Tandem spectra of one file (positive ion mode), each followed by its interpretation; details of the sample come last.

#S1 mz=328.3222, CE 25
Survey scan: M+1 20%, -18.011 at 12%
328.3223 [100] [precursor] / 283.2643 [44] [C18H35O2+ loss of C2H7N] / 90.0919 [9] [C4H12NO+] / 293.2129 [8] / 95.0864 [5] [C7H11+] / 109.1016 [4] [C8H13+] / 81.0708 [3] [C6H9+] / 275.2010 [3] / 272.2289 [3] / 311.2235 [3] / 89.0607 [3] / 283.1778 [3] / 97.1023 [3] [C7H13+] / 133.0884 [3] / 236.7690 [2] / 111.1169 [2] [C8H15+] / 148.9304 [2] / 259.0255 [2]
Call: Ion formula C20H42NO2+; adduct and structure open. Estimated probability 0.99. RT = 933 s.
Possible structures for C20H41NO2 [M+H]+ (probability): 2-(dimethylamino)ethyl hexadecanoate, CCCCCCCCCCCCCCCC(=O)OCCN(C)C, p=0.25 | 1-(dimethylamino)ethyl hexadecanoate, CCCCCCCCCCCCCCCC(=O)OC(C)N(C)C, p=0.07 | N-ethyl-N-(2-hydroxyethyl)hexadecanamide, CCCCCCCCCCCCCCCC(=O)N(CC)CCO, p=0.06 | something else, p=0.62

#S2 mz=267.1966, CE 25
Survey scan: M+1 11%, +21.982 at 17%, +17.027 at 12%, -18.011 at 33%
267.1968 [100] [precursor] / 249.1860 [95] [C16H25O2+ loss of H2O] / 95.0863 [31] [C7H11+ loss of C9H16O3] / 81.0706 [26] [C6H9+ loss of C10H18O3] / 109.1022 [25] [C8H13+ loss of C8H14O3] / 239.2016 [24] / 147.1181 [20] [C11H15+ loss of C5H12O3] / 121.1020 [20] [C9H13+ loss of C7H14O3] / 221.1914 [19] [C15H25O+ loss of CH2O2] / 107.0865 [17] [C8H11+ loss of C8H16O3] / 133.1018 [16] [C10H13+ loss of C6H14O3] / 123.0814 [16] [C8H11O+ loss of C8H16O2] / 119.0865 [15] [C9H11+ loss of C7H16O3] / 169.0871 [14] [C9H13O3+ loss of C7H14] / 151.1128 [14] [C10H15O+ loss of C6H12O2] / 137.0970 [14] [C9H13O+ loss of C7H14O2] / 93.0709 [14] [C7H9+ loss of C9H18O3] / 99.0818 [13] / 97.0659 [12] [C6H9O+ loss of C10H18O2] / 135.1177 [12] [C10H15+ loss of C6H12O3] / 111.0816 [12] [C7H11O+ loss of C9H16O2] / 165.1281 [12] [C11H17O+ loss of C5H10O2] / 85.0657 [11] [C5H9O+ loss of C11H18O2] / 113.0969 [11] / 83.0864 [11] [C6H11+ loss of C10H16O3] / 203.1805 [10] [C15H23+ loss of CH2O2 + H2O] / 249.1545 [10] / 97.1022 [10] [C7H13+ loss of C9H14O3] / 125.0967 [10] [C8H13O+ loss of C8H14O2] / 189.1651 [9] / 123.1170 [9] [C9H15+ loss of C7H12O3] / 149.1331 [9] [C11H17+ loss of C5H10O3] / 225.1873 [9] / 207.1039 [9] / 95.0504 [9] / 137.0599 [8] [C8H9O2+ loss of C8H18O]
Call: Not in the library, but it fragments like b-Caryophyllene oxide (C=C1CCC2OC2(C)CCC2C1CC2(C)C) offset by +46.0055 = +CH2O2. Ion C16H27O3+, neutral C16H26O3. The formula is firmer than the structure. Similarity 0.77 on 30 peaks. RT = 933 s

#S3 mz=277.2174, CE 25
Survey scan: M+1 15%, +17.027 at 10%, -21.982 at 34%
277.2169 [100] [precursor] / 231.2128 [22] [C17H27+ loss of CH2O2] / 259.2073 [16] [C18H27O+ loss of H2O] / 133.1020 [15] [C10H13+ loss of C8H16O2] / 121.1021 [12] [C9H13+ loss of C9H16O2] / 119.0864 [12] [C9H11+ loss of C9H18O2] / 95.0864 [9] [C7H11+ loss of C11H18O2] / 241.1969 [9] [C18H25+ loss of 2 H2O] / 249.2228 [9] [C17H29O+ loss of CO] / 165.0918 [8] [C10H13O2+ loss of C8H16] / 147.1172 [8] [C11H15+ loss of C7H14O2] / 93.0708 [8] [C7H9+ loss of C11H20O2] / 81.0709 [7] [C6H9+ loss of C12H20O2] / 107.0862 [7] [C8H11+ loss of C10H18O2] / 109.1025 [7] [C8H13+ loss of C10H16O2] / 105.0710 [7] [C8H9+ loss of C10H20O2] / 179.1072 [6] [C11H15O2+ loss of C7H14] / 149.1334 [6] [C11H17+ loss of C7H12O2] / 179.1438 [6] [C12H19O+ loss of C6H10O] / 217.1956 [6] / 109.0659 [6] [C7H9O+ loss of C11H20O] / 123.0810 [5] [C8H11O+ loss of C10H18O] / 123.1170 [5] [C9H15+ loss of C9H14O2] / 91.0552 [5] [C7H7+ loss of C11H22O2] / 79.0552 [5] [C6H7+ loss of C12H22O2] / 135.1179 [5] [C10H15+ loss of C8H14O2] / 229.7777 [4] / 161.1342 [4] [C12H17+ loss of C6H12O2] / 220.7916 [4] / 175.1133 [4] [C12H15O+ loss of C6H14O] / 147.0808 [4] [C10H11O+ loss of C8H18O] / 137.0970 [3] [C9H13O+ loss of C9H16O]
Call: Ion formula C18H29O2+; adduct and structure open. Estimated probability 1.00. RT = 934 s

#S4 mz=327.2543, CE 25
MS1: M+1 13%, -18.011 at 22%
327.2542 [100] [precursor] / 95.0865 [33] [C7H11+] / 81.0709 [31] [C6H9+] / 271.2285 [28] [C16H31O3+ loss of C3H4O] / 109.1019 [27] [C8H13+] / 217.1971 [25] [C16H25+ loss of C3H10O4] / 83.0867 [22] [C6H11+] / 97.1022 [20] [C7H13+] / 89.0605 [19] / 123.1176 [17] [C9H15+] / 295.2284 [16] [C18H31O3+ loss of CH4O] / 133.0867 [14] / 235.2058 [13] / 137.1330 [13] [C10H17+ loss of C9H18O4] / 135.1173 [13] [C10H15+ loss of C9H20O4] / 147.1175 [12] [C11H15+ loss of C8H20O4] / 225.2224 [12] [C15H29O+ loss of C4H6O3] / 98.9849 [12] / 129.0553 [11] [C6H9O3+ loss of C13H26O] / 151.1496 [11] [C11H19+ loss of C8H16O4] / 111.1177 [10] [C8H15+] / 127.1126 [10] [C8H15O+] / 161.1335 [10] [C12H17+ loss of C7H18O4] / 113.0966 [10] [C7H13O+] / 133.1017 [9] [C10H13+ loss of C9H22O4] / 268.9805 [9] / 121.1021 [9] [C9H13+] / 141.1284 [8] [C9H17O+ loss of C10H18O3] / 175.1488 [8] [C13H19+ loss of C6H16O4] / 253.2168 [7] / 99.0811 [6] [C6H11O+] / 151.1116 [6] / 137.0966 [6] [C9H13O+ loss of C10H22O3] / 123.0814 [6] [C8H11O+] / 207.2116 [6] [C15H27+ loss of C4H8O4] / 285.0117 [6]
Call: Ion formula C19H35O4+; adduct and structure open. Estimated probability 0.98. RT = 935 s

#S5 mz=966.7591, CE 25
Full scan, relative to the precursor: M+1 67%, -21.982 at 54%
623.5062 [100] [C41H67O4+] / 621.4901 [75] / 91.0551 [41] [C7H7+] / 131.0862 [39] [C10H11+] / 81.0708 [38] [C6H9+] / 93.0707 [38] [C7H9+] / 79.0552 [36] [C6H7+] / 105.0707 [32] [C8H9+] / 95.0863 [31] [C7H11+] / 313.2752 [28] [C19H37O3+] / 119.0863 [27] [C9H11+] / 107.0864 [23] [C8H11+] / 145.1023 [22] [C11H13+] / 117.0709 [22] [C9H9+] / 133.1022 [22] [C10H13+] / 159.1178 [20] [C12H15+] / 171.1182 [19] [C13H15+] / 693.4873 [19] / 121.1021 [18] [C9H13+] / 143.0861 [17] [C11H11+] / 109.1024 [16] [C8H13+] / 157.1025 [16] [C12H13+] / 197.1332 [15] [C15H17+] / 183.1180 [14] [C14H15+] / 291.2113 [14] / 83.0863 [14] [C6H11+] / 147.1175 [14] [C11H15+] / 169.1023 [13] [C13H13+] / 185.1339 [13] [C14H17+] / 129.0709 [13] [C10H9+] / 155.0867 [12] [C12H11+] / 898.6925 [12] [C62H90O4+•] / 173.1343 [12] [C13H17+] / 85.1022 [11] [C6H13+] / 141.0712 [10] [C11H9+] / 223.1508 [9] [C17H19+]
Call: C63H100NO6+; most likely C63H96O6 as [M+NH4]+. No structure assigned. Class: Glycerolipids. Estimated probability 0.94. RT = 935 s

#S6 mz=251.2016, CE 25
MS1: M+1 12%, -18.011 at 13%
251.2020 [100] [precursor] / 233.1910 [29] [C16H25O+ loss of H2O] / 215.1801 [29] / 95.0865 [28] [C7H11+ loss of C9H16O2] / 81.0709 [26] [C6H9+ loss of C10H18O2] / 121.1019 [24] [C9H13+ loss of C7H14O2] / 135.1176 [18] [C10H15+ loss of C6H12O2] / 241.9891 [16] / 97.0659 [16] [C6H9O+ loss of C10H18O] / 149.0965 [15] [C10H13O+ loss of C6H14O] / 123.1179 [15] [C9H15+ loss of C7H12O2] / 93.0708 [14] [C7H9+ loss of C9H18O2] / 147.1175 [14] [C11H15+ loss of C5H12O2] / 133.1022 [14] [C10H13+ loss of C6H14O2] / 109.1021 [13] [C8H13+ loss of C8H14O2] / 107.0866 [13] [C8H11+ loss of C8H16O2] / 233.1187 [12] / 119.0865 [12] [C9H11+ loss of C7H16O2] / 191.1813 [12] [C14H23+ loss of C2H4O2] / 135.0813 [11] [C9H11O+ loss of C7H16O] / 131.0860 [11] [C10H11+ loss of C6H16O2] / 113.0972 [10] [C7H13O+ loss of C9H14O] / 98.9850 [10] / 233.1536 [10] / 99.0814 [9] [C6H11O+ loss of C10H16O] / 149.1332 [9] [C11H17+ loss of C5H10O2] / 141.1275 [9] / 123.0812 [9] [C8H11O+ loss of C8H16O] / 187.1496 [8] [C14H19+ loss of C2H8O2] / 145.1024 [8] / 109.0658 [8] [C7H9O+ loss of C9H18O] / 121.0656 [8] [C8H9O+ loss of C8H18O] / 79.0553 [7] [C6H7+ loss of C10H20O2] / 159.1175 [7] / 127.1130 [7] [C8H15O+ loss of C8H12O] / 95.0498 [7] [C6H7O+ loss of C10H20O]
Call: Ion formula C16H27O2+; adduct and structure open. Estimated probability 1.00. RT = 935 s

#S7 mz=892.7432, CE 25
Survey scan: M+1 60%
573.4901 [100] [C37H65O4+] / 571.4739 [55] / 81.0708 [38] [C6H9+] / 95.0865 [33] [C7H11+] / 621.4903 [29] [C41H65O4+] / 595.4738 [28] / 121.1020 [24] [C9H13+] / 311.2598 [23] [C19H35O3+] / 337.2749 [22] / 135.1176 [21] [C10H15+] / 109.1021 [20] [C8H13+] / 93.0708 [19] [C7H9+] / 133.1019 [17] [C10H13+] / 119.0862 [17] [C9H11+] / 597.4893 [17] / 107.0864 [16] [C8H11+] / 201.1646 [15] [C15H21+] / 91.0552 [15] [C7H7+] / 131.0862 [15] [C10H11+] / 79.0552 [14] [C6H7+] / 105.0707 [14] [C8H9+] / 83.0865 [13] [C6H11+] / 145.1019 [13] [C11H13+] / 575.5079 [13] [C37H67O4+] / 123.1174 [13] [C9H15+] / 147.1175 [11] [C11H15+] / 203.1803 [11] [C15H23+] / 161.1332 [11] [C12H17+] / 117.0706 [11] [C9H9+] / 599.5082 [11] [C39H67O4+] / 149.1330 [10] [C11H17+] / 285.2215 [10] / 267.2118 [10] / 173.1336 [10] [C13H17+] / 97.1022 [10] [C7H13+] / 175.1487 [9] [C13H19+]
Call: Level 3: TG 54:8 | C57H94O6 | [M+NH4]+. Sum composition; the individual chains are not resolved. RT = 936 s

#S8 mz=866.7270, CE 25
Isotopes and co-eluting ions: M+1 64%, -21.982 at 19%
547.4745 [100] [C35H63O4+] / 573.4899 [76] / 599.5059 [73] [C39H67O4+] / 95.0865 [62] [C7H11+] / 81.0709 [58] [C6H9+] / 601.5225 [57] [C39H69O4+] / 569.4593 [52] [C37H61O4+] / 571.4750 [46] [C37H63O4+] / 121.1021 [44] [C9H13+] / 109.1021 [34] [C8H13+] / 575.5045 [33] / 337.2737 [33] / 135.1179 [31] [C10H15+] / 93.0708 [31] [C7H9+] / 545.4570 [29] / 123.1175 [26] [C9H15+] / 595.4728 [25] / 311.2574 [25] / 133.1015 [23] [C10H13+] / 567.4401 [23] / 83.0866 [23] [C6H11+] / 161.1331 [23] [C12H17+] / 119.0865 [22] [C9H11+] / 593.5314 [22] / 91.0552 [21] [C7H7+] / 149.1335 [19] [C11H17+] / 79.0551 [19] [C6H7+] / 163.1487 [19] [C12H19+] / 621.4930 [18] [C41H65O4+] / 107.0862 [18] [C8H11+] / 551.5036 [16] / 131.0862 [16] [C10H11+] / 145.1022 [16] [C11H13+] / 597.4882 [16] / 313.2747 [15] / 97.1021 [15] [C7H13+]
Call: Lipid: TG 52:7 (C55H92O6, [M+NH4]+). Sum composition; the individual chains are not resolved. RT = 937 s

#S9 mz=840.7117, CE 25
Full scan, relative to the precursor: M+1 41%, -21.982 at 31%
575.5054 [100] / 573.4894 [38] / 567.4417 [27] / 95.0865 [23] [C7H11+] / 81.0709 [20] [C6H9+] / 543.4438 [19] [C35H59O4+] / 603.5378 [19] [C39H71O4+] / 121.1018 [13] [C9H13+] / 109.1021 [13] [C8H13+] / 601.5231 [12] [C39H69O4+] / 313.2740 [12] / 123.1177 [11] [C9H15+] / 569.4589 [11] [C37H61O4+] / 93.0708 [11] [C7H9+] / 83.0866 [9] [C6H11+] / 231.1750 [9] / 135.1178 [9] [C10H15+] / 541.4279 [8] [C35H57O4+] / 133.1022 [8] [C10H13+] / 147.1181 [8] [C11H15+] / 547.4706 [7] / 239.2394 [7] [C16H31O+] / 161.1333 [7] [C12H17+] / 149.1335 [7] [C11H17+] / 339.2919 [7] [C21H39O3+] / 131.0862 [6] [C10H11+] / 213.1655 [6] [C16H21+] / 107.0866 [6] [C8H11+] / 79.0553 [6] [C6H7+] / 545.4545 [6] / 91.0553 [5] [C7H7+] / 549.4899 [5] [C35H65O4+] / 119.0866 [5] [C9H11+] / 337.2759 [5] [C21H37O3+] / 233.1913 [5] [C16H25O+] / 97.1023 [5] [C7H13+]
Call: [M+NH4]+ of TG 50:6, C53H90O6 (rule-based lipid annotation). RT = 938 s

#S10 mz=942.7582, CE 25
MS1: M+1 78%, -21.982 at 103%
621.4911 [100] [C41H65O4+] / 597.4901 [72] [C39H65O4+] / 311.2611 [65] [C19H35O3+] / 81.0708 [42] [C6H9+] / 119.0864 [40] [C9H11+] / 91.0552 [39] [C7H7+] / 203.1805 [38] [C15H23+] / 95.0865 [38] [C7H11+] / 131.0863 [34] [C10H11+] / 121.1020 [33] [C9H13+] / 93.0707 [31] [C7H9+] / 133.1019 [30] [C10H13+] / 105.0708 [28] [C8H9+] / 107.0864 [26] [C8H11+] / 671.5081 [25] [C45H67O4+] / 269.2272 [25] / 79.0553 [25] [C6H7+] / 117.0708 [21] [C9H9+] / 109.1022 [20] [C8H13+] / 83.0865 [20] [C6H11+] / 135.1174 [20] [C10H15+] / 171.1176 [19] [C13H15+] / 145.1014 [19] [C11H13+] / 159.1178 [19] [C12H15+] / 147.1176 [16] [C11H15+] / 161.1330 [15] [C12H17+] / 157.1016 [15] [C12H13+] / 173.1333 [13] [C13H17+] / 175.1492 [13] [C13H19+] / 185.1339 [12] [C14H17+] / 385.2758 [12] [C25H37O3+] / 129.0706 [12] [C10H9+] / 143.0864 [11] [C11H11+] / 293.2272 [11] / 287.2384 [10] [C20H31O+] / 97.1020 [10] [C7H13+]
Call: C61H100NO6+; most likely C61H96O6 as [M+NH4]+. No structure assigned. Class: Glycerolipids. Estimated probability 1.00. RT = 939 s

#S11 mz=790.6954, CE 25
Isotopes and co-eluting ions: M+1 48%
575.5060 [100] [C37H67O4+] / 517.4280 [51] [C33H57O4+] / 493.4282 [43] [C31H57O4+] / 519.4435 [32] [C33H59O4+] / 547.4776 [24] [C35H63O4+] / 95.0865 [19] [C7H11+] / 491.4141 [18] [C31H55O4+] / 81.0709 [16] [C6H9+] / 545.4568 [12] / 163.1489 [12] [C12H19+] / 109.1021 [11] [C8H13+] / 121.1020 [11] [C9H13+] / 83.0863 [11] [C6H11+] / 521.4621 [11] [C33H61O4+] / 573.4860 [11] / 313.2750 [10] [C19H37O3+] / 123.1175 [9] [C9H15+] / 337.2745 [8] / 135.1174 [8] [C10H15+] / 495.4430 [7] [C31H59O4+] / 181.1593 [7] [C12H21O+] / 339.2903 [7] / 97.1023 [6] [C7H13+] / 311.2604 [6] [C19H35O3+] / 107.0862 [6] [C8H11+] / 133.0866 [6] / 85.1020 [6] [C6H13+] / 239.2380 [6] [C16H31O+] / 601.5189 [5] / 263.2391 [5] [C18H31O+] / 137.1327 [5] [C10H17+] / 93.0710 [5] [C7H9+] / 89.0605 [5] / 603.5372 [4] [C39H71O4+ loss of C10H21NO2] / 143.8696 [4] / 265.2542 [4]
Call: triacylglycerol; TG 46:3; C49H88O6; [M+NH4]+. Only the total of carbons and double bonds is known. RT = 939 s

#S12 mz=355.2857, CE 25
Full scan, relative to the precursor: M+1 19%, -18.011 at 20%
355.2861 [100] [precursor] / 95.0864 [30] [C7H11+] / 109.1022 [24] [C8H13+] / 83.0866 [24] [C6H11+] / 81.0709 [22] [C6H9+] / 97.1022 [19] [C7H13+] / 263.2383 [17] [C18H31O+ loss of C3H8O3] / 245.2275 [15] [C18H29+ loss of C3H10O4] / 123.1178 [15] [C9H15+] / 111.1179 [13] [C8H15+] / 299.2594 [12] [C18H35O3+ loss of C3H4O] / 149.1334 [10] [C11H17+] / 253.2541 [10] [C17H33O+ loss of C4H6O3] / 308.9019 [9] / 85.1022 [9] [C6H13+] / 121.1025 [9] [C9H13+] / 155.1438 [9] [C10H19O+] / 281.2484 [9] / 135.1176 [8] [C10H15+] / 151.1499 [8] [C11H19+] / 127.1122 [8] [C8H15O+] / 90.9777 [7] / 161.1335 [7] [C12H17+ loss of C9H22O4] / 147.1181 [7] [C11H15+] / 285.0124 [7] / 82.9462 [6] / 137.1333 [6] [C10H17+] / 151.1129 [6] [C10H15O+] / 277.2155 [6] / 310.2827 [6] / 107.0863 [6] [C8H11+] / 125.1335 [5] [C9H17+] / 133.1026 [5] [C10H13+] / 100.1153 [5] / 175.1483 [5]
Call: Ion formula C21H39O4+; adduct and structure open. Estimated probability 1.00. RT = 941 s

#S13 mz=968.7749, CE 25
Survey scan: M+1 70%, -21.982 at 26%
647.5068 [100] [C43H67O4+] / 623.5066 [86] [C41H67O4+] / 337.2751 [65] [C21H37O3+] / 81.0709 [47] [C6H9+] / 95.0864 [44] [C7H11+] / 91.0552 [42] [C7H7+] / 203.1803 [40] [C15H23+] / 119.0864 [38] [C9H11+] / 133.1020 [34] [C10H13+] / 93.0708 [29] [C7H9+] / 131.0862 [28] [C10H11+] / 105.0707 [28] [C8H9+] / 121.1019 [25] [C9H13+] / 79.0552 [25] [C6H7+] / 671.5067 [22] [C45H67O4+] / 107.0863 [22] [C8H11+] / 109.1020 [22] [C8H13+] / 269.2274 [21] / 117.0708 [20] [C9H9+] / 147.1173 [18] [C11H15+] / 145.1019 [18] [C11H13+] / 171.1176 [18] [C13H15+] / 135.1178 [17] [C10H15+] / 161.1334 [16] [C12H17+] / 123.1175 [16] [C9H15+] / 175.1491 [15] [C13H19+] / 201.1646 [13] [C15H21+] / 157.1021 [13] [C12H13+] / 185.1333 [13] [C14H17+] / 159.1175 [13] [C12H15+] / 385.2760 [13] [C25H37O3+] / 143.0862 [12] [C11H11+] / 173.1333 [11] [C13H17+] / 187.1489 [11] [C14H19+] / 287.2367 [10] / 227.1805 [10] [C17H23+]
Call: Lipid: TG 60:12 (C63H98O6, [M+NH4]+). RT = 942 s

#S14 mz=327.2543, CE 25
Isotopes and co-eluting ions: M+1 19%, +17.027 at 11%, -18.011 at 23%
327.2546 [100] [precursor] / 95.0866 [33] [C7H11+] / 109.1020 [26] [C8H13+] / 271.2269 [24] / 81.0707 [23] [C6H9+] / 97.1023 [23] [C7H13+] / 123.1178 [18] [C9H15+] / 277.2167 [17] / 225.2226 [17] [C15H29O+ loss of C4H6O3] / 217.1956 [16] / 129.0552 [15] [C6H9O3+ loss of C13H26O] / 83.0864 [15] [C6H11+] / 295.2282 [15] [C18H31O3+ loss of CH4O] / 111.1173 [14] [C8H15+] / 98.9848 [13] / 133.0866 [13] / 135.1178 [12] [C10H15+ loss of C9H20O4] / 207.2116 [12] [C15H27+ loss of C4H8O4] / 89.0606 [12] / 121.1020 [10] [C9H13+] / 137.1332 [10] [C10H17+ loss of C9H18O4] / 235.2064 [9] / 161.1331 [9] [C12H17+ loss of C7H18O4] / 133.1020 [9] [C10H13+ loss of C9H22O4] / 127.1125 [8] [C8H15O+] / 107.0861 [7] [C8H11+] / 151.1487 [6] [C11H19+ loss of C8H16O4] / 253.2187 [6] [C16H29O2+ loss of C3H6O2] / 141.1283 [6] [C9H17O+ loss of C10H18O3] / 119.0862 [6] [C9H11+] / 175.1495 [6] [C13H19+ loss of C6H16O4] / 113.0969 [6] [C7H13O+] / 179.1425 [6] / 147.1178 [6] [C11H15+ loss of C8H20O4] / 85.1023 [5] [C6H13+] / 249.2242 [5] [C17H29O+ loss of C2H6O3]
Call: Ion formula C19H35O4+; adduct and structure open. Estimated probability 0.98. RT = 942 s

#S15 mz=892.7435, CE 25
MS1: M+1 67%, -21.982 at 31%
547.4736 [100] / 573.4894 [56] / 621.4900 [52] / 81.0708 [40] [C6H9+] / 95.0864 [38] [C7H11+] / 121.1018 [28] [C9H13+] / 135.1174 [23] [C10H15+] / 93.0707 [22] [C7H9+] / 571.4746 [21] [C37H63O4+] / 109.1019 [20] [C8H13+] / 311.2626 [20] [C22H33N+•] / 83.0864 [19] [C6H11+] / 91.0551 [16] [C7H7+] / 107.0861 [16] [C8H11+] / 119.0862 [15] [C9H11+] / 123.1175 [15] [C9H15+] / 237.2214 [15] / 201.1645 [15] [C15H21+] / 131.0860 [14] [C10H11+] / 79.0550 [14] [C6H7+] / 133.1017 [13] [C10H13+] / 105.0706 [13] [C8H9+] / 97.1020 [13] [C7H13+] / 578.5248 [12] / 149.1331 [12] [C11H17+] / 163.1488 [12] [C12H19+] / 601.5211 [12] / 577.5208 [10] / 147.1173 [10] [C11H15+] / 597.4914 [10] [C39H65O4+] / 145.1018 [10] [C11H13+] / 159.1173 [9] [C12H15+] / 161.1328 [9] [C12H17+] / 117.0706 [9] [C9H9+] / 595.4744 [9] [C39H63O4+] / 173.1332 [9] [C13H17+]
Call: [M+NH4]+ of TG 54:8, C57H94O6 (rule-based lipid annotation). Only the total of carbons and double bonds is known. RT = 943 s

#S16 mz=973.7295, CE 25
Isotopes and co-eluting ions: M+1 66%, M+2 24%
973.7298 [100] [precursor] / 669.4888 [10] [C43H66NaO4+] / 645.4887 [8] [C41H66NaO4+] / 693.4887 [5] [C45H66NaO4+] / 647.5054 [2] [C41H68NaO4+] / 623.5083 [2] / 671.5055 [2] [C43H68NaO4+] / 95.0863 [2] [C7H11+] / 351.2311 [1] [C22H32NaO2+] / 81.0708 [1] [C6H9+] / 337.2763 [1] [C21H37O3+] / 91.0550 [1] [C7H7+] / 105.0706 [1] [C8H9+] / 119.0863 [1] [C9H11+] / 327.2316 [1] [C20H32NaO2+] / 121.1023 [1] [C9H13+] / 79.0552 [1] [C6H7+] / 691.4698 [1] / 145.1022 [1] [C11H13+] / 107.0864 [1] [C8H11+] / 93.0708 [1] [C7H9+] / 131.0862 [1] [C10H11+] / 964.8133 [1]
Call: C63H98NaO6+; most likely C63H98O6 as [M+Na]+. No structure assigned. Class: Glycerolipids. Estimated probability 0.93. RT = 944 s

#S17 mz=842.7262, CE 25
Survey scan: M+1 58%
571.4742 [100] / 547.4741 [72] / 545.4586 [54] / 573.4902 [44] [C37H65O4+] / 597.4906 [25] [C39H65O4+] / 81.0708 [22] [C6H9+] / 95.0864 [22] [C7H11+] / 121.1020 [17] [C9H13+] / 135.1175 [14] [C10H15+] / 261.2223 [13] [C18H29O+] / 109.1021 [12] [C8H13+] / 311.2591 [12] / 123.1175 [11] [C9H15+] / 237.2220 [10] / 83.0865 [9] [C6H11+] / 93.0708 [9] [C7H9+] / 149.1330 [9] [C11H17+] / 107.0863 [8] [C8H11+] / 97.1020 [7] [C7H13+] / 163.1489 [6] [C12H19+] / 137.1331 [6] [C10H17+] / 263.2384 [6] [C18H31O+] / 599.5056 [6] / 337.2741 [6] / 79.0552 [5] [C6H7+] / 133.1017 [5] [C10H13+] / 147.1175 [5] [C11H15+] / 219.2117 [5] [C16H27+] / 243.2116 [5] / 161.1332 [5] [C12H17+] / 317.2476 [5] / 217.1959 [4] [C16H25+] / 119.0862 [4] / 825.6970 [4] / 91.0550 [3] / 175.1493 [3]
Call: Level 3: TG 50:5 | C53H92O6 | [M+NH4]+. Sum composition; the individual chains are not resolved. RT = 944 s

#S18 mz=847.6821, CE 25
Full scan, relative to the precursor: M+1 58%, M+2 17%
847.6813 [100] [precursor] / 593.4567 [7] [C37H62NaO4+] / 569.4573 [4] [C35H62NaO4+] / 571.4742 [3] [C35H64NaO4+] / 567.4398 [3] / 547.4741 [2] [C33H64NaO4+] / 595.4739 [2] [C37H64NaO4+] / 619.4734 [2] [C39H64NaO4+] / 545.4590 [1] / 211.9095 [1] / 573.4871 [1] / 81.0709 [1] [C6H9+] / 597.4937 [1] [C39H65O4+] / 95.0864 [1] [C7H11+] / 135.1173 [1] [C10H15+] / 121.1018 [1] [C9H13+] / 93.0710 [1] [C7H9+]
Call: C53H92NaO6+; most likely C53H92O6 as [M+Na]+. No structure assigned. Class: Glycerolipids. Estimated probability 0.98. RT = 946 s

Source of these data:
Organism: Mus musculus
Instrument: Thermo Q Exactive Plus Orbitrap
Study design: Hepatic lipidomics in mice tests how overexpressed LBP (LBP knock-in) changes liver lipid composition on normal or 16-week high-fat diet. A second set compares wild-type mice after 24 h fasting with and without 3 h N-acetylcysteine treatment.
Sample metadata: material: liver; genotype: LBP overexpression knock-in (LBP KI/KI); time: 16 weeks; method: positive mode, reversed phase C18; treatment: high-fat diet
Dataset: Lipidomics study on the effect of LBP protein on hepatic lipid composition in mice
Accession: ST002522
